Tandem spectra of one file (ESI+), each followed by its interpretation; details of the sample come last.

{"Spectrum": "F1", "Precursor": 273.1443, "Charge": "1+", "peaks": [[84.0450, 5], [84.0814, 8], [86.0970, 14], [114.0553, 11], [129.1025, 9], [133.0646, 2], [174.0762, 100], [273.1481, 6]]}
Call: C12H21N2O5+; most likely C12H20N2O5 as [M+H]+. No structure assigned. Likely class: Carboxylic acids and derivatives. Confidence 0.75. It comes off at 101 s.
Peak assignments: 174.0762 C7H12NO4+ loss of C5H9NO; 129.1025 C6H13N2O+; 114.0553 C5H8NO2+; 86.0970 C5H12N+; 84.0814 C5H10N+; 84.0450 C4H6NO+

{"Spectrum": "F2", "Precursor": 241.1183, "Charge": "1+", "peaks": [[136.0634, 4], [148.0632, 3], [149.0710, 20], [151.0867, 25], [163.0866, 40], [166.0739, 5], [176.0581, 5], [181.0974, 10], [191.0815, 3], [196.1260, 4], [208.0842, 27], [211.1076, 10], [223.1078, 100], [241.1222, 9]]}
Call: C11H17N2O4+; most likely C11H16N2O4 as [M+H]+. No structure assigned. Confidence 0.98. It comes off at 102 s.
Peak assignments: 223.1078 C11H15N2O3+ loss of H2O; 211.1076 C10H15N2O3+ loss of CH2O; 208.0842 C10H12N2O3+•; 181.0974 C9H13N2O2+ loss of C2H4O2; 163.0866 C9H11N2O+ loss of C2H6O3; 151.0867 C8H11N2O+ loss of C3H6O3; 149.0710 C8H9N2O+ loss of C3H8O3

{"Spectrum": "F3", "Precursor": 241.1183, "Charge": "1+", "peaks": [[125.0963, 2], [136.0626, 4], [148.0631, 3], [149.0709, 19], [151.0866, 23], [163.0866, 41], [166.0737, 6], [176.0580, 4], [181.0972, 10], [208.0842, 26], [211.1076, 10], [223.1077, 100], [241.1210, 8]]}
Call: C11H17N2O4+; most likely C11H16N2O4 as [M+H]+. No structure assigned. Confidence 0.99. It comes off at 84 s.
Peak assignments: 241.1210 C11H17N2O4+ precursor; 223.1077 C11H15N2O3+ loss of H2O; 211.1076 C10H15N2O3+ loss of CH2O; 208.0842 C10H12N2O3+•; 181.0972 C9H13N2O2+ loss of C2H4O2; 163.0866 C9H11N2O+ loss of C2H6O3; 151.0866 C8H11N2O+ loss of C3H6O3; 149.0709 C8H9N2O+ loss of C3H8O3

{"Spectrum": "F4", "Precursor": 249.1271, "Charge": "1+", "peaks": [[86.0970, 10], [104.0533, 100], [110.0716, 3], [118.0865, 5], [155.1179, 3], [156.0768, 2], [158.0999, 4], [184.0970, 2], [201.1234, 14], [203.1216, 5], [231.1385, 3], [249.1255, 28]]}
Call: [M+H]+ of C10H20N2O3S. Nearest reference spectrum met-val, C(=O)(NC(C(=O)O)C(C)C)C(N)CCSC; the fit is partial, so an isomer is as likely. It comes off at 113 s.
Peak assignments: 249.1255 C10H21N2O3S+ precursor; 203.1216 C9H19N2OS+ loss of CH2O2; 201.1234 C9H17N2O3+ loss of CH4S; 184.0970 C9H14NO3+ loss of CH7NS; 158.0999 C8H16NS+ loss of C2H5NO3; 155.1179 C8H15N2O+ loss of C2H6O2S; 118.0865 C5H12NO2+; 104.0533 C4H10NS+; 86.0970 C5H12N+

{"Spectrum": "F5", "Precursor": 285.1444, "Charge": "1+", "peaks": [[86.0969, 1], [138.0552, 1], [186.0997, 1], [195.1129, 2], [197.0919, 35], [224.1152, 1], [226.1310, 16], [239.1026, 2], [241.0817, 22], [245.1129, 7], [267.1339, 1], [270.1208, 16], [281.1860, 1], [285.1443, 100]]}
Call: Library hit: Palythene; C13H20N2O5; [M+H]+; CC=CNC1=C(OC)C(=NCC(=O)O)CC(O)(CO)C1. Ambiguous: CCC=NC1=C(OC)C(=NCC(=O)O)CC(O)(CO)C1 fits too. It comes off at 70 s.
Peak assignments: 285.1443 C13H21N2O5+ precursor; 270.1208 C12H18N2O5+•; 267.1339 C13H19N2O4+ loss of H2O; 241.0817 C10H13N2O5+ loss of C3H8; 239.1026 C11H15N2O4+ loss of C2H6O; 226.1310 C11H18N2O3+•; 197.0919 C9H13N2O3+ loss of C4H8O2; 195.1129 C10H15N2O2+ loss of C3H6O3; 138.0552 C7H8NO2+

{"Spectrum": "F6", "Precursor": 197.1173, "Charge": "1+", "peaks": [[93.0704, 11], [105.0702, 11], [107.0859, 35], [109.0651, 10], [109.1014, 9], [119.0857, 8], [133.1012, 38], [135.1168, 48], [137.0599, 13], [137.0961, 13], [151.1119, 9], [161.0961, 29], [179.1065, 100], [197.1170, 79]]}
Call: Loliolide, C11H16O3, [M+H]+, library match (level 2). SMILES CC1(C)CC(O)CC2(C)OC(=O)C=C12. It comes off at 88 s.
Peak assignments: 197.1170 C11H17O3+ precursor; 179.1065 C11H15O2+ loss of H2O; 161.0961 C11H13O+ loss of 2 H2O; 151.1119 C10H15O+ loss of CH2O2; 137.0961 C9H13O+ loss of C2H4O2; 137.0599 C8H9O2+ loss of C3H8O; 135.1168 C10H15+ loss of CH2O3; 119.0857 C9H11+ loss of C2H6O3; 109.1014 C8H13+ loss of C3H4O3; 109.0651 C7H9O+ loss of C4H8O2; 107.0859 C8H11+ loss of C3H6O3; 105.0702 C8H9+ loss of C3H8O3; 93.0704 C7H9+

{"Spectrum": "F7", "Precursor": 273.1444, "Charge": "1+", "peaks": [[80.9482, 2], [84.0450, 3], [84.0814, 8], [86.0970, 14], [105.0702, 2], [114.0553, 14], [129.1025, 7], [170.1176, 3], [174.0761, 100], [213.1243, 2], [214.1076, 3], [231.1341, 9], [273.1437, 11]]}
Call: C12H21N2O5+; most likely C12H20N2O5 as [M+H]+. No structure assigned. Confidence 0.74. It comes off at 80 s.
Peak assignments: 273.1437 C12H21N2O5+ precursor; 231.1341 C10H19N2O4+ loss of C2H2O; 174.0761 C7H12NO4+ loss of C5H9NO; 129.1025 C6H13N2O+; 114.0553 C5H8NO2+; 86.0970 C5H12N+; 84.0814 C5H10N+

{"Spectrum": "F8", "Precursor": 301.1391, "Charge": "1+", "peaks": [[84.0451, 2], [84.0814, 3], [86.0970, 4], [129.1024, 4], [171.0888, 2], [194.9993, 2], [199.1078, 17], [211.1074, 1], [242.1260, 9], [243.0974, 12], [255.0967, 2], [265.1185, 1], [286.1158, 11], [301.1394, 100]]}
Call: C13H21N2O6+; most likely C13H20N2O6 as [M+H]+. No structure assigned. Likely class: Carboxylic acids and derivatives. Confidence 0.96. It comes off at 47 s.
Peak assignments: 301.1394 C13H21N2O6+ precursor; 286.1158 C12H18N2O6+•; 265.1185 C13H17N2O4+ loss of 2 H2O; 243.0974 C10H15N2O5+ loss of C3H6O; 242.1260 C11H18N2O4+•; 211.1074 C10H15N2O3+ loss of C3H6O3; 199.1078 C9H15N2O3+; 129.1024 C6H13N2O+; 86.0970 C5H12N+; 84.0814 C5H10N+; 84.0451 C4H6NO+

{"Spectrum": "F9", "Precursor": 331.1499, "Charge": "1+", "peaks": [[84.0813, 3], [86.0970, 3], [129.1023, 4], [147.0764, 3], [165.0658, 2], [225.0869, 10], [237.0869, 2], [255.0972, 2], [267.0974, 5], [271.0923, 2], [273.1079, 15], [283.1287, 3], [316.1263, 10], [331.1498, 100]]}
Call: C14H23N2O7+; most likely C14H22N2O7 as [M+H]+. No structure assigned. Likely class: Carboxylic acids and derivatives. Confidence 0.92. It comes off at 53 s.
Possible structures for C14H22N2O7 [M+H]+ (probability): 9% Euhalothece-362, COC1=C(NC(C)C(=O)O)CC(O)(CO)CC1=NC=C(O)CO; 9% COC1=C(NCCCC(=O)O)CC(O)(CO)CC1=NCC(=O)O; 5% COC1=C(NC=CCO)CC(O)(CO)CC1=NC(CO)C(=O)O (in silico); 77% something else
Peak assignments: 331.1498 C14H23N2O7+ precursor; 316.1263 C13H20N2O7+•; 283.1287 C13H19N2O5+ loss of CH4O2; 273.1079 C11H17N2O6+ loss of C3H6O; 271.0923 C11H15N2O6+ loss of C3H8O; 267.0974 C12H15N2O5+ loss of C2H8O2; 255.0972 C11H15N2O5+ loss of C3H8O2; 237.0869 C11H13N2O4+ loss of C3H10O3; 225.0869 C10H13N2O4+; 165.0658 C8H9N2O2+; 147.0764 C5H11N2O3+; 129.1023 C6H13N2O+; 86.0970 C5H12N+; 84.0813 C5H10N+

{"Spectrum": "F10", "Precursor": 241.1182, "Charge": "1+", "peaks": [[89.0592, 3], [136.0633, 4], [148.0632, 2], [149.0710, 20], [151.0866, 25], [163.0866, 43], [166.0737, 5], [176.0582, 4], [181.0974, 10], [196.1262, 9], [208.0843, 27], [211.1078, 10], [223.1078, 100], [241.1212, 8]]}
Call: C11H17N2O4+; most likely C11H16N2O4 as [M+H]+. No structure assigned. Confidence 0.98. It comes off at 90 s.
Peak assignments: 241.1212 C11H17N2O4+ precursor; 223.1078 C11H15N2O3+ loss of H2O; 211.1078 C10H15N2O3+ loss of CH2O; 208.0843 C10H12N2O3+•; 181.0974 C9H13N2O2+ loss of C2H4O2; 163.0866 C9H11N2O+ loss of C2H6O3; 151.0866 C8H11N2O+ loss of C3H6O3; 149.0710 C8H9N2O+ loss of C3H8O3

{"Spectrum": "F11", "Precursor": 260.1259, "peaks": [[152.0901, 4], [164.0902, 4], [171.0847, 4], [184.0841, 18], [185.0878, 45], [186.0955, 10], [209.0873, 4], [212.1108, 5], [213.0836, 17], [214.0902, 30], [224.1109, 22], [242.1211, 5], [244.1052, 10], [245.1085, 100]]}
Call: No confident match or formula. It comes off at 46 s.

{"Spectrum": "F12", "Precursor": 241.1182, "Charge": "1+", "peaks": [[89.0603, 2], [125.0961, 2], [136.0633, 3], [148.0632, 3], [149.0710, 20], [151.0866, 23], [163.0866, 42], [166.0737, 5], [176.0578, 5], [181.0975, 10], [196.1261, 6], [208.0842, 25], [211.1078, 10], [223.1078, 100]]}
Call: C11H17N2O4+; most likely C11H16N2O4 as [M+H]+. No structure assigned. Confidence 0.98. It comes off at 97 s.
Peak assignments: 223.1078 C11H15N2O3+ loss of H2O; 211.1078 C10H15N2O3+ loss of CH2O; 208.0842 C10H12N2O3+•; 181.0975 C9H13N2O2+ loss of C2H4O2; 163.0866 C9H11N2O+ loss of C2H6O3; 151.0866 C8H11N2O+ loss of C3H6O3; 149.0710 C8H9N2O+ loss of C3H8O3

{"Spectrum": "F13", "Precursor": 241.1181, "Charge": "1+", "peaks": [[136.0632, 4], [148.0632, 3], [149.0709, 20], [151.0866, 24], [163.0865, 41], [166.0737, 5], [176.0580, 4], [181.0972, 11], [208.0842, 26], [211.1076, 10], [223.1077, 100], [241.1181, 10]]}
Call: C11H17N2O4+; most likely C11H16N2O4 as [M+H]+. No structure assigned. Confidence 0.98. It comes off at 49 s.
Peak assignments: 241.1181 C11H17N2O4+ precursor; 223.1077 C11H15N2O3+ loss of H2O; 211.1076 C10H15N2O3+ loss of CH2O; 208.0842 C10H12N2O3+•; 181.0972 C9H13N2O2+ loss of C2H4O2; 163.0865 C9H11N2O+ loss of C2H6O3; 151.0866 C8H11N2O+ loss of C3H6O3; 149.0709 C8H9N2O+ loss of C3H8O3

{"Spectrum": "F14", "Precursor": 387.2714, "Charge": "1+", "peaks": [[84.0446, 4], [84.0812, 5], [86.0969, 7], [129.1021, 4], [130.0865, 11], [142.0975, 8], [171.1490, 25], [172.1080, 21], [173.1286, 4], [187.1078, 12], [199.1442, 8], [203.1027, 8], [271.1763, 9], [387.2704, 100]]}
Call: C17H35N6O4+; most likely C17H34N6O4 as [M+H]+. No structure assigned. Likely class: Polypeptides. Confidence 0.96. It comes off at 85 s.
Possible structures for C17H34N6O4 [M+H]+ (probability): 9% COC(=O)C(CCCN=C(N)N)NC(=O)C(NC(=O)C(N)C(C)C)C(C)C (in silico); 3% CC(C)C(N)C(=O)NC(C(=O)NC(CCCCN=C(N)N)C(=O)O)C(C)C (in silico); 88% something else
Peak assignments: 387.2704 C17H35N6O4+ precursor; 271.1763 C12H23N4O3+; 203.1027 C8H15N2O4+; 199.1442 C10H19N2O2+; 187.1078 C8H15N2O3+; 173.1286 C8H17N2O2+; 172.1080 C7H14N3O2+; 171.1490 C9H19N2O+; 142.0975 C6H12N3O+; 130.0865 C6H12NO2+; 129.1021 C6H13N2O+; 86.0969 C5H12N+; 84.0812 C5H10N+; 84.0446 C4H6NO+

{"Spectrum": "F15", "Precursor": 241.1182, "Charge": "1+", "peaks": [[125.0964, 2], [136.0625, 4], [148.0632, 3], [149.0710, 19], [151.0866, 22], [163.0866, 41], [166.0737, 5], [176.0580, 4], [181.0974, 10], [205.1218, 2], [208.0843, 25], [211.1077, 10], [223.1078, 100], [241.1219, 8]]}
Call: C11H17N2O4+; most likely C11H16N2O4 as [M+H]+. No structure assigned. Confidence 0.99. It comes off at 115 s.
Peak assignments: 223.1078 C11H15N2O3+ loss of H2O; 211.1077 C10H15N2O3+ loss of CH2O; 208.0843 C10H12N2O3+•; 181.0974 C9H13N2O2+ loss of C2H4O2; 163.0866 C9H11N2O+ loss of C2H6O3; 151.0866 C8H11N2O+ loss of C3H6O3; 149.0710 C8H9N2O+ loss of C3H8O3

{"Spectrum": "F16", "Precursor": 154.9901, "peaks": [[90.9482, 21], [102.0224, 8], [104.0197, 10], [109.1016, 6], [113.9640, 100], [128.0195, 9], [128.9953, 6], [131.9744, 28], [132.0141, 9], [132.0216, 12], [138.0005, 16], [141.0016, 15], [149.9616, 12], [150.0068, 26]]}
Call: Not annotated. It comes off at 32 s.

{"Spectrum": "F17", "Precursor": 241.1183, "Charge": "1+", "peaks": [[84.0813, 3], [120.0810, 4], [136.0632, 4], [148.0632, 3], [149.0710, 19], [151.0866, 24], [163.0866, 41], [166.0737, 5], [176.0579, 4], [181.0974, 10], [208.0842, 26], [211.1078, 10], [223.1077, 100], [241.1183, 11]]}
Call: C11H17N2O4+; most likely C11H16N2O4 as [M+H]+. No structure assigned. Confidence 0.97. It comes off at 66 s.
Peak assignments: 241.1183 C11H17N2O4+ precursor; 223.1077 C11H15N2O3+ loss of H2O; 211.1078 C10H15N2O3+ loss of CH2O; 208.0842 C10H12N2O3+•; 181.0974 C9H13N2O2+ loss of C2H4O2; 163.0866 C9H11N2O+ loss of C2H6O3; 151.0866 C8H11N2O+ loss of C3H6O3; 149.0710 C8H9N2O+ loss of C3H8O3

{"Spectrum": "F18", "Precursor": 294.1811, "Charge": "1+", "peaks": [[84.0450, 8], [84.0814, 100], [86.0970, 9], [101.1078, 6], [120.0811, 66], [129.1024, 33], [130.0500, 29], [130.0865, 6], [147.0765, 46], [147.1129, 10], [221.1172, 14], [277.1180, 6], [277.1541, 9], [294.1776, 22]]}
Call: C15H24N3O3+; most likely C15H23N3O3 as [M+H]+. No structure assigned. Confidence 0.94. It comes off at 75 s.
Possible structures for C15H23N3O3 [M+H]+ (probability): 39% phenylalanyllysine, NCCCCC(NC(=O)C(N)Cc1ccccc1)C(=O)O; 25% Lysylphenylalanine, NCCCCC(N)C(=O)NC(Cc1ccccc1)C(=O)O; 3% NC(CCCCNC(=O)C(N)Cc1ccccc1)C(=O)O; 33% something else
Peak assignments: 277.1541 C15H21N2O3+ loss of NH3; 221.1172 C13H17O3+ loss of C2H7N3; 147.1129 C6H15N2O2+; 147.0765 C5H11N2O3+; 130.0865 C6H12NO2+; 130.0500 C5H8NO3+; 129.1024 C6H13N2O+; 120.0811 C8H10N+; 101.1078 C5H13N2+; 86.0970 C5H12N+; 84.0814 C5H10N+; 84.0450 C4H6NO+

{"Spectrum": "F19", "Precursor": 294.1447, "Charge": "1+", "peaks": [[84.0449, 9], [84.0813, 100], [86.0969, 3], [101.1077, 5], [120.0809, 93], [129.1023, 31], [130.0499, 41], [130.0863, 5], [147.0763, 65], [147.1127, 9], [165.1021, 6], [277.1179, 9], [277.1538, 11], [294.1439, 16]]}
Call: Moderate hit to Phe-Gln, NC(=O)CCC(NC(=O)C(N)Cc1ccccc1)C(=O)O; C14H19N3O4 as [M+H]+. The formula is firmer than the structure. Compound class: Organic acids and derivatives / Carboxylic acids and derivatives. It comes off at 69 s.
Peak assignments: 294.1439 C14H20N3O4+ precursor; 277.1179 C14H17N2O4+ loss of NH3; 165.1021 C9H13N2O+; 147.1127 C6H15N2O2+; 147.0763 C5H11N2O3+; 130.0863 C6H12NO2+; 130.0499 C5H8NO3+; 129.1023 C6H13N2O+; 120.0809 C8H10N+; 101.1077 C5H13N2+; 86.0969 C5H12N+; 84.0813 C5H10N+; 84.0449 C4H6NO+

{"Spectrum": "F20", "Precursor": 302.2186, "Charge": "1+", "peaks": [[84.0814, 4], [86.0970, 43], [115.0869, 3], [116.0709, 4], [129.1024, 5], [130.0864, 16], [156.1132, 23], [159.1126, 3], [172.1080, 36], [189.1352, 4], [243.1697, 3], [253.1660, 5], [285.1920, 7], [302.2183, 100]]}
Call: C13H28N5O3+; most likely C13H27N5O3 as [M+H]+. No structure assigned. Likely class: Carboxylic acids and derivatives. Confidence 0.97. It comes off at 110 s.
Peak assignments: 302.2183 C13H28N5O3+ precursor; 285.1920 C13H25N4O3+ loss of NH3; 253.1660 C12H21N4O2+ loss of CH7NO; 243.1697 C12H23N2O3+ loss of CH5N3; 189.1352 C7H17N4O2+; 172.1080 C7H14N3O2+; 159.1126 C7H15N2O2+; 156.1132 C7H14N3O+; 130.0864 C6H12NO2+; 129.1024 C6H13N2O+; 116.0709 C5H10NO2+; 115.0869 C5H11N2O+; 86.0970 C5H12N+; 84.0814 C5H10N+

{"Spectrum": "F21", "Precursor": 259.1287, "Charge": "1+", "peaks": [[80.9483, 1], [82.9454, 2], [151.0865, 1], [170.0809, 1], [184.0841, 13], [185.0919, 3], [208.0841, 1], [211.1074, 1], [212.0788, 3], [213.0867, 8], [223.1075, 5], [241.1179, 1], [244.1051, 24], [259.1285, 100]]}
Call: C11H19N2O5+; most likely C11H18N2O5 as [M+H]+. No structure assigned. Confidence 1.00. It comes off at 40 s.
Possible structures for C11H18N2O5 [M+H]+ (probability): 29% aplysiapalythine C, CN=C1CC(O)(CO)CC(NCC(=O)O)=C1OC; 6% COC1=C(NC=C(O)CO)CC(O)(CO)CC1=N (in silico); 65% something else
Peak assignments: 259.1285 C11H19N2O5+ precursor; 244.1051 C10H16N2O5+•; 241.1179 C11H17N2O4+ loss of H2O; 223.1075 C11H15N2O3+ loss of 2 H2O; 213.0867 C9H13N2O4+ loss of C2H6O; 212.0788 C9H12N2O4+•; 211.1074 C10H15N2O3+ loss of CH4O2; 185.0919 C8H13N2O3+ loss of C3H6O2; 184.0841 C8H12N2O3+•; 170.0809 C8H12NO3+ loss of C3H7NO2; 151.0865 C8H11N2O+

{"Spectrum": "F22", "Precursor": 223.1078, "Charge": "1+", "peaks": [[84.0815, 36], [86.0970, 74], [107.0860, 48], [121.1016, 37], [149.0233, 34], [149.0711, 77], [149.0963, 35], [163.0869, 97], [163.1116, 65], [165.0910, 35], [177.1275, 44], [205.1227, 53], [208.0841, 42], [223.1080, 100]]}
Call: Best ion formula, uncertain: C11H15N2O3+. Confidence 0.80. It comes off at 85 s.
Peak assignments: 223.1080 C11H15N2O3+ precursor; 208.0841 C10H12N2O3+•; 165.0910 C10H13O2+ loss of CH2N2O; 163.0869 C9H11N2O+ loss of C2H4O2; 149.0963 C10H13O+ loss of CH2N2O2; 149.0711 C8H9N2O+ loss of C3H6O2; 149.0233 C8H5O3+ loss of C3H10N2; 107.0860 C8H11+; 86.0970 C5H12N+; 84.0815 C5H10N+

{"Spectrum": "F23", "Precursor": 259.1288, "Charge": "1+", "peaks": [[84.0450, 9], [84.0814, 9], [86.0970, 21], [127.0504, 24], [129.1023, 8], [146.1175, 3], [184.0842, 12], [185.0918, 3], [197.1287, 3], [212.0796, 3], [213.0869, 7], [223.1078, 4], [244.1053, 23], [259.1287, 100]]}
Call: C11H19N2O5+; most likely C11H18N2O5 as [M+H]+. No structure assigned. Likely class: Carboxylic acids and derivatives. Confidence 0.92. It comes off at 61 s.
Peak assignments: 259.1287 C11H19N2O5+ precursor; 244.1053 C10H16N2O5+•; 223.1078 C11H15N2O3+ loss of 2 H2O; 213.0869 C9H13N2O4+ loss of C2H6O; 212.0796 C9H12N2O4+•; 197.1287 C10H17N2O2+ loss of CH2O3; 185.0918 C8H13N2O3+ loss of C3H6O2; 184.0842 C8H12N2O3+•; 146.1175 C7H16NO2+; 129.1023 C6H13N2O+; 127.0504 C5H7N2O2+; 86.0970 C5H12N+; 84.0814 C5H10N+; 84.0450 C4H6NO+

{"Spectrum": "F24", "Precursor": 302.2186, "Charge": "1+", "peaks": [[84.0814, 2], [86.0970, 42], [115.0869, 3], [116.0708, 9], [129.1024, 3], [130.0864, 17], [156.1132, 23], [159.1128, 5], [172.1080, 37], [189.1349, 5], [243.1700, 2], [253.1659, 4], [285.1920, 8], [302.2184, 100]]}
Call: C13H28N5O3+; most likely C13H27N5O3 as [M+H]+. No structure assigned. Confidence 0.96. It comes off at 98 s.
Peak assignments: 302.2184 C13H28N5O3+ precursor; 285.1920 C13H25N4O3+ loss of NH3; 253.1659 C12H21N4O2+ loss of CH7NO; 243.1700 C12H23N2O3+ loss of CH5N3; 189.1349 C7H17N4O2+; 172.1080 C7H14N3O2+; 159.1128 C7H15N2O2+; 156.1132 C7H14N3O+; 130.0864 C6H12NO2+; 129.1024 C6H13N2O+; 116.0708 C5H10NO2+; 115.0869 C5H11N2O+; 86.0970 C5H12N+; 84.0814 C5H10N+

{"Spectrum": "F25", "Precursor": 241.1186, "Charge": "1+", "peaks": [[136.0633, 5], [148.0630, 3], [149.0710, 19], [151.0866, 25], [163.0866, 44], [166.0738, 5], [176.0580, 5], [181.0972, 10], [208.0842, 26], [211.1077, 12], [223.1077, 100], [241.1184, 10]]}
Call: C11H17N2O4+; most likely C11H16N2O4 as [M+H]+. No structure assigned. Likely class: Benzene and substituted derivatives. Confidence 1.00. It comes off at 29 s.
Peak assignments: 241.1184 C11H17N2O4+ precursor; 223.1077 C11H15N2O3+ loss of H2O; 211.1077 C10H15N2O3+ loss of CH2O; 208.0842 C10H12N2O3+•; 181.0972 C9H13N2O2+ loss of C2H4O2; 163.0866 C9H11N2O+ loss of C2H6O3; 151.0866 C8H11N2O+ loss of C3H6O3; 149.0710 C8H9N2O+ loss of C3H8O3

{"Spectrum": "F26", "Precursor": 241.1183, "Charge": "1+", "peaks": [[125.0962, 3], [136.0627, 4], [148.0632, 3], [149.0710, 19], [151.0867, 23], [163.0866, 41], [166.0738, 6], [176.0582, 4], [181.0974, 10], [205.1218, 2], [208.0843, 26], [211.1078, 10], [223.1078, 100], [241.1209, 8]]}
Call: C11H17N2O4+; most likely C11H16N2O4 as [M+H]+. No structure assigned. Confidence 0.98. It comes off at 78 s.
Peak assignments: 241.1209 C11H17N2O4+ precursor; 223.1078 C11H15N2O3+ loss of H2O; 211.1078 C10H15N2O3+ loss of CH2O; 208.0843 C10H12N2O3+•; 181.0974 C9H13N2O2+ loss of C2H4O2; 163.0866 C9H11N2O+ loss of C2H6O3; 151.0867 C8H11N2O+ loss of C3H6O3; 149.0710 C8H9N2O+ loss of C3H8O3

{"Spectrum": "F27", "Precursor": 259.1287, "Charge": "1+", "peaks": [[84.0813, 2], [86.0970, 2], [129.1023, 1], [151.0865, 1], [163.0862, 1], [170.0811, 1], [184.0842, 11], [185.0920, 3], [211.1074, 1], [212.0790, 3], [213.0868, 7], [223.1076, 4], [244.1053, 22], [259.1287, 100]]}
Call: Composition C11H19N2O5+; not identified further. Confidence 1.00. It comes off at 53 s.
Peak assignments: 259.1287 C11H19N2O5+ precursor; 244.1053 C10H16N2O5+•; 223.1076 C11H15N2O3+ loss of 2 H2O; 213.0868 C9H13N2O4+ loss of C2H6O; 212.0790 C9H12N2O4+•; 211.1074 C10H15N2O3+ loss of CH4O2; 185.0920 C8H13N2O3+ loss of C3H6O2; 184.0842 C8H12N2O3+•; 170.0811 C8H12NO3+ loss of C3H7NO2; 163.0862 C9H11N2O+ loss of C2H8O4; 151.0865 C8H11N2O+; 129.1023 C6H13N2O+; 86.0970 C5H12N+; 84.0813 C5H10N+

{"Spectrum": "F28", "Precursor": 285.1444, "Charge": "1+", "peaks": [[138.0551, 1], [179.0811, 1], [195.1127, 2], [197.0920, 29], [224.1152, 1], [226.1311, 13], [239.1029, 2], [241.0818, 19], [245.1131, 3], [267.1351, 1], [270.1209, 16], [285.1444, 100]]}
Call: Palythene, C13H20N2O5, [M+H]+, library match (level 2). SMILES CC=CNC1=C(OC)C(=NCC(=O)O)CC(O)(CO)C1 The spectrum does not separate it from CCC=NC1=C(OC)C(=NCC(=O)O)CC(O)(CO)C1. (Organic acids and derivatives > Carboxylic acids and derivatives). It comes off at 82 s.
Peak assignments: 285.1444 C13H21N2O5+ precursor; 270.1209 C12H18N2O5+•; 267.1351 C13H19N2O4+ loss of H2O; 241.0818 C10H13N2O5+ loss of C3H8; 239.1029 C11H15N2O4+ loss of C2H6O; 226.1311 C11H18N2O3+•; 197.0920 C9H13N2O3+ loss of C4H8O2; 195.1127 C10H15N2O2+ loss of C3H6O3; 179.0811 C9H11N2O2+; 138.0551 C7H8NO2+

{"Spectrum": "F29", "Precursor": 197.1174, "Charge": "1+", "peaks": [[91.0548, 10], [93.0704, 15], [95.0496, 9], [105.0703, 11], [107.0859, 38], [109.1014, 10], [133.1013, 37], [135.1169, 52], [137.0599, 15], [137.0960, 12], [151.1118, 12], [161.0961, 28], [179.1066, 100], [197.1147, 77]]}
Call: Putatively Loliolide (C11H16O3, [M+H]+): CC1(C)CC(O)CC2(C)OC(=O)C=C12. It comes off at 115 s.
Peak assignments: 179.1066 C11H15O2+ loss of H2O; 161.0961 C11H13O+ loss of 2 H2O; 151.1118 C10H15O+ loss of CH2O2; 137.0960 C9H13O+ loss of C2H4O2; 137.0599 C8H9O2+ loss of C3H8O; 135.1169 C10H15+ loss of CH2O3; 109.1014 C8H13+ loss of C3H4O3; 107.0859 C8H11+ loss of C3H6O3; 105.0703 C8H9+ loss of C3H8O3; 95.0496 C6H7O+; 93.0704 C7H9+; 91.0548 C7H7+

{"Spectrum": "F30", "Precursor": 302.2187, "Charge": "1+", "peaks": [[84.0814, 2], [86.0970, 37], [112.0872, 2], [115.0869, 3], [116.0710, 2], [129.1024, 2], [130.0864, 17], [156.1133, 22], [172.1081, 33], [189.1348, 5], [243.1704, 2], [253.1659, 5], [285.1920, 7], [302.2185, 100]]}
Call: C13H28N5O3+; most likely C13H27N5O3 as [M+H]+. No structure assigned. Likely class: Carboxylic acids and derivatives. Confidence 0.97. It comes off at 104 s.
Peak assignments: 302.2185 C13H28N5O3+ precursor; 285.1920 C13H25N4O3+ loss of NH3; 253.1659 C12H21N4O2+ loss of CH7NO; 243.1704 C12H23N2O3+ loss of CH5N3; 189.1348 C7H17N4O2+; 172.1081 C7H14N3O2+; 156.1133 C7H14N3O+; 130.0864 C6H12NO2+; 129.1024 C6H13N2O+; 116.0710 C5H10NO2+; 115.0869 C5H11N2O+; 112.0872 C5H10N3+; 86.0970 C5H12N+; 84.0814 C5H10N+

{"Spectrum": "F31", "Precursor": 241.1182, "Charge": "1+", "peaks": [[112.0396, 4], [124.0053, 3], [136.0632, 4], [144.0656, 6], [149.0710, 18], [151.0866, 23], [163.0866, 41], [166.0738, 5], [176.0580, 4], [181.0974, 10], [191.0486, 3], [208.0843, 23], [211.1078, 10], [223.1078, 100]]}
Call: C11H17N2O4+; most likely C11H16N2O4 as [M+H]+. No structure assigned. Confidence 0.98. It comes off at 109 s.
Peak assignments: 223.1078 C11H15N2O3+ loss of H2O; 211.1078 C10H15N2O3+ loss of CH2O; 208.0843 C10H12N2O3+•; 181.0974 C9H13N2O2+ loss of C2H4O2; 163.0866 C9H11N2O+ loss of C2H6O3; 151.0866 C8H11N2O+ loss of C3H6O3; 149.0710 C8H9N2O+ loss of C3H8O3; 144.0656 C6H10NO3+ loss of C5H7NO; 112.0396 C5H6NO2+

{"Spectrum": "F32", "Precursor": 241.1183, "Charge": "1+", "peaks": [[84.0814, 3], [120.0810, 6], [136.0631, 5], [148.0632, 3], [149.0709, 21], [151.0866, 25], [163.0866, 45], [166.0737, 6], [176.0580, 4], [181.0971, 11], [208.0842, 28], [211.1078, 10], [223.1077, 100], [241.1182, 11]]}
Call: C11H17N2O4+; most likely C11H16N2O4 as [M+H]+. No structure assigned. Confidence 1.00. It comes off at 60 s.
Peak assignments: 241.1182 C11H17N2O4+ precursor; 223.1077 C11H15N2O3+ loss of H2O; 211.1078 C10H15N2O3+ loss of CH2O; 208.0842 C10H12N2O3+•; 181.0971 C9H13N2O2+ loss of C2H4O2; 163.0866 C9H11N2O+ loss of C2H6O3; 151.0866 C8H11N2O+ loss of C3H6O3; 149.0709 C8H9N2O+ loss of C3H8O3; 120.0810 C8H10N+

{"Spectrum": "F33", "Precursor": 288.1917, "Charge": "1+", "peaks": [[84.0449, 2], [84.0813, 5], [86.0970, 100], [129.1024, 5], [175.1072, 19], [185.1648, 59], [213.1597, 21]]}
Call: C13H26N3O4+; most likely C13H25N3O4 as [M+H]+. No structure assigned. Likely class: Polypeptides. Confidence 0.99. It comes off at 85 s.
Peak assignments: 213.1597 C11H21N2O2+ loss of C2H5NO2; 185.1648 C10H21N2O+; 175.1072 C7H15N2O3+; 129.1024 C6H13N2O+; 86.0970 C5H12N+; 84.0813 C5H10N+

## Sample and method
Source given for the study: environmental samples
Instrument: Q Exactive
Material: seawater dissolved organic matter
Extract: PPL solid-phase extraction
Study: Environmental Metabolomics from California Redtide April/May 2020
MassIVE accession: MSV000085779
